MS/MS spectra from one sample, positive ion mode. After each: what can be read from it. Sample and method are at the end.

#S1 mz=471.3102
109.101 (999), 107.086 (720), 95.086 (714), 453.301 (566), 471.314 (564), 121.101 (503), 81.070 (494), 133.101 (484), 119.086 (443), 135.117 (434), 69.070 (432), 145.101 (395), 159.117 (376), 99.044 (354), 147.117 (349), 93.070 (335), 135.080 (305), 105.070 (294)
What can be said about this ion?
No confident match or formula. RT 4.4 min.

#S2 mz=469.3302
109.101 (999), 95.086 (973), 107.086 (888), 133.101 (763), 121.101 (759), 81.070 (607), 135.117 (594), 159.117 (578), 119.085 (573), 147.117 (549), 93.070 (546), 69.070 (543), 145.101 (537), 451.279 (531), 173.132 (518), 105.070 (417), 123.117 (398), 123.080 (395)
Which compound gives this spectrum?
Ion C30H45O4+, likely [M+H]+ of C30H44O4; structure open. RT 4.4 min.
Ranked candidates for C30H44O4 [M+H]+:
  CC1(C(=O)O)CCC2(C)CCC3(C)C(=C2C1)CC(=O)C1C2(C)CCC(=O)C(C)(C)C2CCC13C 7%
  CC1(C)CCC23CCC4(C)C(CCC5C6(C)CC(=O)C(=O)C(C)(C)C6CCC54C)C2C1OC3=O 3%
  something else 90%
Annotated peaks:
  123.080: C8H11O+
  119.085: C9H11+
  109.101: C8H13+
  107.086: C8H11+
  105.070: C8H9+
  95.086: C7H11+
  93.070: C7H9+
  81.070: C6H9+
  69.070: C5H9+

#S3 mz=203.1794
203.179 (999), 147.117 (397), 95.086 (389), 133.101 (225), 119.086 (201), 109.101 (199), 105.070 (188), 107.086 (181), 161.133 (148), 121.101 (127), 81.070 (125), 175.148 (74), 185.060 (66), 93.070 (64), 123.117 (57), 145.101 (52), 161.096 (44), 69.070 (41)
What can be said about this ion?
Ion formula C15H23+; adduct and structure open. RT 4.5 min.
Annotated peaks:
  203.179: precursor
  175.148: C13H19+ (loss of C2H4)
  119.086: C9H11+ (loss of C6H12)
  109.101: C8H13+ (loss of C7H10)
  107.086: C8H11+ (loss of C7H12)
  105.070: C8H9+ (loss of C7H14)
  95.086: C7H11+
  93.070: C7H9+
  81.070: C6H9+
  69.070: C5H9+

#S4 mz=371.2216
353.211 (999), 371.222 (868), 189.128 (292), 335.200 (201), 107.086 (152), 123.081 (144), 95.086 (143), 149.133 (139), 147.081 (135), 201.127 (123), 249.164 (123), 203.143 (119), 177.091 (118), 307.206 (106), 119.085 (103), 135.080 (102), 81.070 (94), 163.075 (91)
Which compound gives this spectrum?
Ion formula C23H31O4+; adduct and structure open. RT 4.2 min.
Annotated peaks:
  371.222: precursor
  353.211: C23H29O3+ (loss of H2O)
  335.200: C23H27O2+ (loss of 2 H2O)
  307.206: C22H27O+ (loss of CH2O2 + H2O)
  249.164: C19H21+
  203.143: C14H19O+
  201.127: C14H17O+
  189.128: C13H17O+
  177.091: C11H13O2+
  163.075: C10H11O2+
  149.133: C11H17+
  147.081: C10H11O+
  135.080: C9H11O+
  123.081: C8H11O+
  119.085: C9H11+
  107.086: C8H11+
  95.086: C7H11+
  81.070: C6H9+

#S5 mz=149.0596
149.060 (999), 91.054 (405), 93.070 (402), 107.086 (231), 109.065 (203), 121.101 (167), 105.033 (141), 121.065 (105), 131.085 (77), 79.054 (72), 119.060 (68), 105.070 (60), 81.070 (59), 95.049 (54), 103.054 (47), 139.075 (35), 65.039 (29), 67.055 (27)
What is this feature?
Ion formula C9H9O2+; adduct and structure open. RT 4.5 min.
Annotated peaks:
  149.060: precursor
  121.065: C8H9O+ (loss of CO)
  105.070: C8H9+ (loss of CO2)
  105.033: C7H5O+ (loss of C2H4O)
  103.054: C8H7+ (loss of CH2O2)
  95.049: C6H7O+ (loss of C3H2O)
  93.070: C7H9+ (loss of C2O2)
  91.054: C7H7+ (loss of C2H2O2)
  79.054: C6H7+ (loss of C3H2O2)
  67.055: C5H7+ (loss of C4H2O2)
  65.039: C5H5+ (loss of C4H4O2)

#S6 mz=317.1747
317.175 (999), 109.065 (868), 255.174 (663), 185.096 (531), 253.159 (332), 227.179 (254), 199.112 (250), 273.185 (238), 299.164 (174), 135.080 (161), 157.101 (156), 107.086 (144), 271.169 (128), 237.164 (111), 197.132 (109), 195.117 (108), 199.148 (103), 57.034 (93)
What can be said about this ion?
Ion C19H25O4+, likely [M+H]+ of C19H24O4; structure open. RT 4.4 min.
Ranked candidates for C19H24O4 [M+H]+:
  C=CC1(C)C=C2C(=O)OC(=O)C3=C(CCCC3(C)C)C2(O)CC1 32%
  CC1CCCC2CCC34C(=O)OC(CC3C)C3C(=O)C1=C2C34O (in silico) 3%
  CC1(C)CCCC2=C1CC(=O)C1(C)C3=C(CC(O)C21)C(=O)OC3 3%
  something else 62%
Annotated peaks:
  317.175: precursor
  299.164: C19H23O3+ (loss of H2O)
  273.185: C18H25O2+ (loss of CO2)
  271.169: C18H23O2+ (loss of CH2O2)
  255.174: C18H23O+ (loss of CH2O3)
  253.159: C18H21O+ (loss of CH2O2 + H2O)
  237.164: C18H21+ (loss of CH4O4)
  227.179: C17H23+ (loss of C2H2O4)
  199.148: C15H19+
  199.112: C14H15O+
  197.132: C15H17+
  195.117: C15H15+
  185.096: C13H13O+
  157.101: C12H13+
  135.080: C9H11O+
  109.065: C7H9O+
  107.086: C8H11+
  57.034: C3H5O+

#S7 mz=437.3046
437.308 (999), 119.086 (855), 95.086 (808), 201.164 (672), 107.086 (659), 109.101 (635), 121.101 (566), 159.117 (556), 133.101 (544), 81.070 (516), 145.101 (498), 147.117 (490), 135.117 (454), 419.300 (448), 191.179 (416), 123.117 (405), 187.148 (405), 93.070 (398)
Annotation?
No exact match. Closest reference: enoxolone, CC1(C(=O)O)CCC2(C)CCC3(C)C(=CC(=O)C4C5(C)CCC(O)C(C)(C)C5CCC43C)C2C1 ([M+H-H2O]+ 453.3363), shifted by -16.0313 (-CH4). 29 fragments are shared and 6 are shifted. That gives C29H41O3+. The formula is firmer than the structure. RT 4.2 min.
Annotated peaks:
  437.308: precursor
  201.164: C15H21+
  187.148: C14H19+
  119.086: C9H11+
  109.101: C8H13+
  107.086: C8H11+
  95.086: C7H11+
  93.070: C7H9+
  81.070: C6H9+

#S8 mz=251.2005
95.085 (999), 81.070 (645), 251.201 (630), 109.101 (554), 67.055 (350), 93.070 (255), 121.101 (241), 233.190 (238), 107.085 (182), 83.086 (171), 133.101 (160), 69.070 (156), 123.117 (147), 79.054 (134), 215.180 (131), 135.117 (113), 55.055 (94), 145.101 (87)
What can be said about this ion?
Ion formula C16H27O2+; adduct and structure open. RT 4.7 min.
Annotated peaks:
  251.201: precursor
  233.190: C16H25O+ (loss of H2O)
  215.180: C16H23+ (loss of 2 H2O)
  109.101: C8H13+
  107.085: C8H11+
  95.085: C7H11+
  93.070: C7H9+
  83.086: C6H11+
  81.070: C6H9+
  79.054: C6H7+
  69.070: C5H9+
  67.055: C5H7+
  55.055: C4H7+

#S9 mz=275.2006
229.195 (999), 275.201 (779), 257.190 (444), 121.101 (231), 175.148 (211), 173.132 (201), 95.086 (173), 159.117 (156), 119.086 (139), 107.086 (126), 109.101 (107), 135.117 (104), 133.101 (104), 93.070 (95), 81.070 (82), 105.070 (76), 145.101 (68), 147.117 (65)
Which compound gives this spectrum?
Ion formula C18H27O2+; adduct and structure open. RT 4.4 min.
Annotated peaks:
  275.201: precursor
  257.190: C18H25O+ (loss of H2O)
  229.195: C17H25+ (loss of CH2O2)
  175.148: C13H19+
  119.086: C9H11+
  109.101: C8H13+
  107.086: C8H11+
  105.070: C8H9+
  95.086: C7H11+
  93.070: C7H9+
  81.070: C6H9+

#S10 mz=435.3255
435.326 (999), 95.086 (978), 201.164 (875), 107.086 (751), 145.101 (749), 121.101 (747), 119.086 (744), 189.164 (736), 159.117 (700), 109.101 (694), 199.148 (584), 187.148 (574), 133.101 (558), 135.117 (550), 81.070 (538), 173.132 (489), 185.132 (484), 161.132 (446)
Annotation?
Ion formula C30H43O2+; adduct and structure open. RT 4.3 min.
Annotated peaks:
  435.326: precursor
  201.164: C15H21+
  199.148: C15H19+
  189.164: C14H21+
  187.148: C14H19+
  185.132: C14H17+
  119.086: C9H11+
  109.101: C8H13+
  107.086: C8H11+
  95.086: C7H11+
  81.070: C6H9+

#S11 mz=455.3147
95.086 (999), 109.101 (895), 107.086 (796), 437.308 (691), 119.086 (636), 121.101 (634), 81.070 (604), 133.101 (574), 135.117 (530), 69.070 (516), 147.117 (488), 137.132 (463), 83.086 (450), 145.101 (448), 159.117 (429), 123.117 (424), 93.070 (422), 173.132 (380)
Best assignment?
Unknown. RT 4.6 min.

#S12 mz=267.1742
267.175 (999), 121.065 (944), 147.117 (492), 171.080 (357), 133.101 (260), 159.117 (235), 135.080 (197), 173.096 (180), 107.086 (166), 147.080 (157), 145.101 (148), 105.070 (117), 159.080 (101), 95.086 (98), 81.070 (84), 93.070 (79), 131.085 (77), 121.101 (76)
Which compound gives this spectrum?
Ion formula C19H23O+; adduct and structure open. RT 4.8 min.
Annotated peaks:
  267.175: precursor
  173.096: C12H13O+ (loss of C7H10)
  171.080: C12H11O+ (loss of C7H12)
  159.080: C11H11O+
  147.080: C10H11O+
  135.080: C9H11O+
  131.085: C10H11+
  121.065: C8H9O+
  107.086: C8H11+
  105.070: C8H9+
  95.086: C7H11+
  93.070: C7H9+
  81.070: C6H9+

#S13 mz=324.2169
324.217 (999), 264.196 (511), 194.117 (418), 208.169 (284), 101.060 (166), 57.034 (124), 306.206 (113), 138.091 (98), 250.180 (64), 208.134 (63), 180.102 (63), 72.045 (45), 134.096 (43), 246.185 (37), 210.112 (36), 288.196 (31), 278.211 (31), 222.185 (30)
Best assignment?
Ion formula C18H30NO4+; adduct and structure open. RT 4.5 min.
Annotated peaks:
  324.217: precursor
  306.206: C18H28NO3+ (loss of H2O)
  288.196: C18H26NO2+ (loss of 2 H2O)
  278.211: C17H28NO2+ (loss of CH2O2)
  264.196: C16H26NO2+ (loss of C2H4O2)
  250.180: C15H24NO2+ (loss of C3H6O2)
  246.185: C16H24NO+ (loss of C2H6O3)
  222.185: C14H24NO+
  210.112: C11H16NO3+
  208.169: C13H22NO+
  194.117: C11H16NO2+
  180.102: C10H14NO2+
  138.091: C8H12NO+
  134.096: C9H12N+
  101.060: C5H9O2+
  72.045: C3H6NO+
  57.034: C3H5O+

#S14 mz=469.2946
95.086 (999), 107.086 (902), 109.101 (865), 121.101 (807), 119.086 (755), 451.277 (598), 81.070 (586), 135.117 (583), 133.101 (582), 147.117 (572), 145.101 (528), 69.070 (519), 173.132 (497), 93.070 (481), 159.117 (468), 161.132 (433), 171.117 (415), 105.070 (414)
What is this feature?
Not annotated. RT 4.4 min.

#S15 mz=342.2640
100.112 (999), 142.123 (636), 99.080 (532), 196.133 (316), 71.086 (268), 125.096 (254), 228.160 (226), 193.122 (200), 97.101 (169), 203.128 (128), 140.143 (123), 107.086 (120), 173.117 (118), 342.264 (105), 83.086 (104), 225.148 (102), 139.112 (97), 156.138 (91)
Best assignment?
Ion formula C19H36NO4+; adduct and structure open. RT 4.7 min.
Annotated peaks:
  342.264: precursor
  228.160: C12H22NO3+
  225.148: C13H21O3+
  203.128: C10H19O4+
  196.133: C11H18NO2+
  156.138: C9H18NO+
  142.123: C8H16NO+
  140.143: C9H18N+
  139.112: C9H15O+
  125.096: C8H13O+
  107.086: C8H11+
  100.112: C6H14N+
  99.080: C6H11O+
  97.101: C7H13+
  83.086: C6H11+
  71.086: C5H11+

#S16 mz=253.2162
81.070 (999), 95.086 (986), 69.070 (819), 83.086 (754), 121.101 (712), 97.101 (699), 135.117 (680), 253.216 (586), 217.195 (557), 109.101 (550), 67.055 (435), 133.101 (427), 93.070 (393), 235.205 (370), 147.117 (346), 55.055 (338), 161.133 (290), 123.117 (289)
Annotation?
Ion formula C16H29O2+; adduct and structure open. RT 4.6 min.
Annotated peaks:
  253.216: precursor
  235.205: C16H27O+ (loss of H2O)
  217.195: C16H25+ (loss of 2 H2O)
  109.101: C8H13+
  97.101: C7H13+
  95.086: C7H11+
  93.070: C7H9+
  83.086: C6H11+
  81.070: C6H9+
  69.070: C5H9+
  67.055: C5H7+
  55.055: C4H7+

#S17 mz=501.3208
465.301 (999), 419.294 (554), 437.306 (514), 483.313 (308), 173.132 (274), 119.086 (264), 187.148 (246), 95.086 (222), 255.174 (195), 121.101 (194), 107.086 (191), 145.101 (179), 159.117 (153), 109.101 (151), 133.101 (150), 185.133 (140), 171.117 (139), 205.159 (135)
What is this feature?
Ion C30H45O6+, likely [M+H]+ of C30H44O6; structure open. RT 4.2 min.
Annotated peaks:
  465.301: C30H41O4+ (loss of 2 H2O)
  437.306: C29H41O3+ (loss of CH2O2 + H2O)
  419.294: C29H39O2+ (loss of CH6O4)
  255.174: C18H23O+
  205.159: C14H21O+
  187.148: C14H19+
  185.133: C14H17+
  171.117: C13H15+
  119.086: C9H11+
  109.101: C8H13+
  107.086: C8H11+
  95.086: C7H11+

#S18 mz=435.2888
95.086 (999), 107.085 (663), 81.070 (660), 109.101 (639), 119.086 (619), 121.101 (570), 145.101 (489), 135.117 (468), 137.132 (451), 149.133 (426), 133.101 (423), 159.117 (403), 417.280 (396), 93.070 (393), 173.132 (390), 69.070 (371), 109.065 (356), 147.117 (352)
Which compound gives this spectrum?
Not annotated. RT 4.4 min.

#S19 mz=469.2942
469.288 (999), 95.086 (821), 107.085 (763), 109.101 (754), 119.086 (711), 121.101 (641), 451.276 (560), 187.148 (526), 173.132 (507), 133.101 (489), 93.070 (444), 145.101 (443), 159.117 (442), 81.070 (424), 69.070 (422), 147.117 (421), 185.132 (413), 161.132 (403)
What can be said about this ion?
Unknown. RT 4.8 min.

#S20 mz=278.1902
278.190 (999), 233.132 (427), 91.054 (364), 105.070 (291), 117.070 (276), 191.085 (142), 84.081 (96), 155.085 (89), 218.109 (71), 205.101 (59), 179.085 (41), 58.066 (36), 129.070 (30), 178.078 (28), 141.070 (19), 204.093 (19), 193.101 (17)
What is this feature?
C20H23N, seen as [M+H]+. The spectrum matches Amitriptyline, CN(C)CCC=C1c2ccccc2CCc2ccccc21 (MSI level 2). RT 4.4 min.
Annotated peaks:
  278.190: precursor
  233.132: C18H17+ (loss of C2H7N)
  218.109: C17H14+•
  205.101: C16H13+ (piece *C=C1c2ccccc2CCc2ccccc21)
  193.101: C15H13+ (loss of C5H11N)
  191.085: C15H11+ (loss of C5H13N)
  179.085: C14H11+ (loss of C6H13N)
  155.085: C12H11+
  141.070: C11H9+
  129.070: C10H9+
  117.070: C9H9+
  105.070: C8H9+
  91.054: C7H7+ benzyl/tropylium
  84.081: C5H10N+
  58.066: C3H8N+ dimethyliminium

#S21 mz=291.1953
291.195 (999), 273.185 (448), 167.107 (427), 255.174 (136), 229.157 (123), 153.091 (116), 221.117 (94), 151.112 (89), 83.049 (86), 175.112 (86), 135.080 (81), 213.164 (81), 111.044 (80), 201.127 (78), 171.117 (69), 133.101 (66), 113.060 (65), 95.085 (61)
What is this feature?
Ion formula C18H27O3+; adduct and structure open. RT 4.3 min.
Annotated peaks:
  291.195: precursor
  273.185: C18H25O2+ (loss of H2O)
  255.174: C18H23O+ (loss of 2 H2O)
  221.117: C13H17O3+ (loss of C5H10)
  213.164: C16H21+ (loss of C2H6O3)
  201.127: C14H17O+ (loss of C4H10O2)
  175.112: C12H15O+
  171.117: C13H15+
  167.107: C10H15O2+
  153.091: C9H13O2+
  151.112: C10H15O+
  135.080: C9H11O+
  113.060: C6H9O2+
  111.044: C6H7O2+
  95.085: C7H11+
  83.049: C5H7O+

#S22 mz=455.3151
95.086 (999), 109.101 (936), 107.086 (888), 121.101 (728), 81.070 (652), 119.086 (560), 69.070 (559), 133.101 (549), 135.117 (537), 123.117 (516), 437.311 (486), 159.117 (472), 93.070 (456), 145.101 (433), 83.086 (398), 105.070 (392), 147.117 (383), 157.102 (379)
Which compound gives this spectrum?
Level 3: related to the [M+H-H2O]+ ion of enoxolone, CC1(C(=O)O)CCC2(C)CCC3(C)C(=CC(=O)C4C5(C)CCC(O)C(C)(C)C5CCC43C)C2C1, with +O -CH2 (+1.9793 Da). 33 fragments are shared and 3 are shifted. That gives C29H43O4+. The formula is firmer than the structure. RT 4.2 min.
Annotated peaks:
  157.102: C12H13+
  119.086: C9H11+
  109.101: C8H13+
  107.086: C8H11+
  105.070: C8H9+
  95.086: C7H11+
  93.070: C7H9+
  83.086: C6H11+
  81.070: C6H9+
  69.070: C5H9+

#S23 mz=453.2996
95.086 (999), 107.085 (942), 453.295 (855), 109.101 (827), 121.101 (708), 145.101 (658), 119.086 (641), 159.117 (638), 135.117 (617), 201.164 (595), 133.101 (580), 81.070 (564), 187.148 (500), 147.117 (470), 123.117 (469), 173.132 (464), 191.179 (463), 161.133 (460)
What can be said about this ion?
Level 3: related to the [M+H]+ ion of a known compound, CC1(C(=O)O)CCC2(C)CCC3(C)C(=C2C1)CC(=O)C1C2(C)CCC(=O)C(C)(C)C2CCC13C, with -CH4 (-16.0313 Da). (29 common, 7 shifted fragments) Ion C29H41O4+, neutral C29H40O4. Treat the relationship as a lead only. RT 4.2 min.
Annotated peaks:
  453.295: precursor
  187.148: C14H19+
  119.086: C9H11+
  109.101: C8H13+
  107.085: C8H11+
  95.086: C7H11+
  81.070: C6H9+

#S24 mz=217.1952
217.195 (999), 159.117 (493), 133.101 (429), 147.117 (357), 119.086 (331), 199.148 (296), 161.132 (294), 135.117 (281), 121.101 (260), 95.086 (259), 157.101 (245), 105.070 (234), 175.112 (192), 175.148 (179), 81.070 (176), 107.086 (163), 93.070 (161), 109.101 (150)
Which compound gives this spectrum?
Ion formula C16H25+; adduct and structure open. RT 4.6 min.
Annotated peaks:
  217.195: precursor
  175.148: C13H19+ (loss of C3H6)
  119.086: C9H11+ (loss of C7H14)
  109.101: C8H13+
  107.086: C8H11+
  105.070: C8H9+
  95.086: C7H11+
  93.070: C7H9+
  81.070: C6H9+

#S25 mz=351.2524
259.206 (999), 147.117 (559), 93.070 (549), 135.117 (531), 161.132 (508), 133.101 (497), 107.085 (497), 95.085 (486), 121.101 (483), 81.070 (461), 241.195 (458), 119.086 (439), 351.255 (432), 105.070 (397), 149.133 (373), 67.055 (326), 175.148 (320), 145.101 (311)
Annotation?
Ion formula C21H35O4+; adduct and structure open. RT 4.6 min.
Annotated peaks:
  351.255: precursor
  259.206: C18H27O+ (loss of C3H8O3)
  241.195: C18H25+
  175.148: C13H19+
  149.133: C11H17+
  119.086: C9H11+
  107.085: C8H11+
  105.070: C8H9+
  95.085: C7H11+
  93.070: C7H9+
  81.070: C6H9+
  67.055: C5H7+

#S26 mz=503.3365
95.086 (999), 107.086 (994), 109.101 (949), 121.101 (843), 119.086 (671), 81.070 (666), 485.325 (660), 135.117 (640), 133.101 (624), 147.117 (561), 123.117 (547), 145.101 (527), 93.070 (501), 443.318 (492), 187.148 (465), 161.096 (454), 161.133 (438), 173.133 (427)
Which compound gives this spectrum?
Ion formula C30H47O6+; adduct and structure open. RT 4.6 min.
Annotated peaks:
  485.325: C30H45O5+ (loss of H2O)
  187.148: C14H19+
  161.096: C11H13O+
  119.086: C9H11+
  109.101: C8H13+
  107.086: C8H11+
  95.086: C7H11+
  93.070: C7H9+
  81.070: C6H9+

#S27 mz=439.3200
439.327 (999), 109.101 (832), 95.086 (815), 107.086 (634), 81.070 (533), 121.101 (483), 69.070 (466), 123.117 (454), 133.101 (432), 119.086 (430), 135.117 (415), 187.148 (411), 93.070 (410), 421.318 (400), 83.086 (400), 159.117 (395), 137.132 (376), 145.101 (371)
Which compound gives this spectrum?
Level 3: related to the [M+H-H2O]+ ion of enoxolone, CC1(C(=O)O)CCC2(C)CCC3(C)C(=CC(=O)C4C5(C)CCC(O)C(C)(C)C5CCC43C)C2C1, with -CH2 (-14.0157 Da). (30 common, 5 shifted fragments) Ion formula C29H43O3+. The formula is firmer than the structure. RT 4.6 min.
Annotated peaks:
  187.148: C14H19+
  119.086: C9H11+
  109.101: C8H13+
  107.086: C8H11+
  95.086: C7H11+
  93.070: C7H9+
  83.086: C6H11+
  81.070: C6H9+
  69.070: C5H9+

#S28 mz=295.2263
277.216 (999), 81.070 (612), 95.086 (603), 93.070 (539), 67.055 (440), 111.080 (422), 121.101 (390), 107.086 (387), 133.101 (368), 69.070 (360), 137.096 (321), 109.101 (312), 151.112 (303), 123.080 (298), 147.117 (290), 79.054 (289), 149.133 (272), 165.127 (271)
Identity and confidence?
FA 18:3;O, C18H30O3, [M+H]+ (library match). RT 4.4 min.
Annotated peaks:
  277.216: C18H29O2+ (loss of H2O)
  165.127: C11H17O+
  151.112: C10H15O+
  149.133: C11H17+
  137.096: C9H13O+
  123.080: C8H11O+
  109.101: C8H13+
  107.086: C8H11+
  95.086: C7H11+
  93.070: C7H9+
  81.070: C6H9+
  79.054: C6H7+
  69.070: C5H9+
  67.055: C5H7+

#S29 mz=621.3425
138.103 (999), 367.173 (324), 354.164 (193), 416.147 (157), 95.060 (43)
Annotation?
No annotation. RT 4.4 min.

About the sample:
Source given for the study: environmental samples
Mass spectrometer: Q Exactive
Method: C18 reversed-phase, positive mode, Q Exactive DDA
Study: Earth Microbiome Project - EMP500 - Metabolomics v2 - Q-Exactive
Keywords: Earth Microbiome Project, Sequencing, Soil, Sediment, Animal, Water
